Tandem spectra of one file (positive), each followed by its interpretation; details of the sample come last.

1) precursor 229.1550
(229.1550, 100) [precursor]
(175.0454, 3)
(170.0814, 2) [C8H12NO3+]
(142.0864, 15) [C7H12NO2+]
(124.0758, 2) [C7H10NO+]
(85.0286, 3) [C4H5O2+]
(80.9481, 6)
(70.0655, 8) [C4H8N+]
(60.0813, 3) [C3H10N+]
(58.0656, 2) [C3H8N+]
Call: The ion is C11H21N2O3+. Likely class: Carboxylic acids and derivatives. Eluted at 17 s.
Ranked candidates for C11H20N2O3 [M]+: Tmap, CC(C(=O)N1CCCC1C(=O)[O-])[N+](C)(C)C 0.30; other 0.70

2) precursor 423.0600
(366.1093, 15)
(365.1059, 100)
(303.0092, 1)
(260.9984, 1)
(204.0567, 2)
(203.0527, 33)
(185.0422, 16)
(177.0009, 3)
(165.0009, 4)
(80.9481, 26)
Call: Not annotated. Eluted at 17 s.

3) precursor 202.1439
(202.1440, 33) [precursor]
(156.1021, 6) [C8H14NO2+]
(144.0738, 8)
(143.0705, 100) [C7H11O3+]
(143.0342, 10)
(142.0500, 5)
(115.0391, 5) [C5H7O3+]
(102.0915, 22) [C5H12NO+]
(99.0441, 8) [C5H7O2+]
(62.0605, 8) [C2H8NO+]
Call: The ion is C10H20NO3+. Eluted at 22 s.

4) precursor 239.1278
(214.9220, 5)
(172.0974, 5)
(164.0787, 6)
(163.0755, 91) [C10H11O2+]
(133.0862, 6) [C6H13O3+]
(106.0370, 5)
(105.0336, 100) [C7H5O+]
(89.0598, 14) [C4H9O2+]
(87.0441, 15) [C4H7O2+]
(59.0496, 62) [C3H7O+]
Call: Ion C13H19O4+, likely [M+H]+ of C13H18O4; structure open. Likely class: Benzene and substituted derivatives. Eluted at 4 s.

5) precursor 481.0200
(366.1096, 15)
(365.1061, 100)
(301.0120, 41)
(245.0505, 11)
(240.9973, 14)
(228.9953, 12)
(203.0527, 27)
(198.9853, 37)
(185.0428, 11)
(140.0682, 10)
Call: Unassigned. Eluted at 18 s.

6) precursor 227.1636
(209.1538, 44) [C13H21O2+]
(181.0494, 30)
(155.0708, 28) [C8H11O3+]
(151.1122, 43) [C10H15O+]
(149.0602, 46)
(127.1120, 38) [C8H15O+]
(123.0805, 55)
(109.1014, 100) [C8H13+]
(99.0440, 31) [C5H7O2+]
(90.9767, 38)
Call: Ion C13H23O3+, likely [M+H]+ of C13H22O3; structure open. Eluted at 7 s.

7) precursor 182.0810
(182.0812, 77) [precursor]
(165.0547, 34) [C9H9O3+]
(164.0707, 50) [C9H10NO2+]
(151.0392, 20) [C8H7O3+]
(137.0601, 20) [C8H9O2+]
(136.0758, 73) [C8H10NO+]
(133.0283, 37) [C8H5O2+]
(123.0441, 100) [C7H7O2+]
(113.9638, 21)
(95.0492, 93) [C6H7O+]
Call: The ion is C9H12NO3+. Eluted at 22 s.

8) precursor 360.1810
(250.9389, 4)
(228.8018, 4)
(185.0818, 4) [C9H13O4+]
(178.8489, 4)
(164.0794, 8)
(163.0753, 100) [C10H11O2+]
(162.9587, 4)
(149.0598, 28) [C9H9O2+]
(129.0183, 25) [C5H5O4+]
(105.0337, 35) [C7H5O+]
Call: Ion C20H26NO5+, likely [M+NH4]+ of C20H22O5; structure open. Likely class: Benzene and substituted derivatives. Eluted at 6 s.
Ranked candidates for C20H22O5 [M+NH4]+: Di(propylene glycol) dibenzoate, CC(COCC(C)OC(=O)c1ccccc1)OC(=O)c1ccccc1 0.30; 2-(2-benzoyloxypropoxy)propyl benzoate, CC(COC(=O)c1ccccc1)OCC(C)OC(=O)c1ccccc1 0.14; 3-(3-benzoyloxypropoxy)propyl benzoate, O=C(OCCCOCCCOC(=O)c1ccccc1)c1ccccc1 0.08; 2-(1-benzoyloxypropan-2-yloxy)propyl benzoate, CC(COC(=O)c1ccccc1)OC(C)COC(=O)c1ccccc1 0.07; other 0.41

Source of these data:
Source: Homo sapiens
MS platform: Q Exactive
Run details: material: oral cavity swab; time: day 5; method: C18 reverse phase, positive ESI, Q Exactive; extract: ethanol-water (9:1)
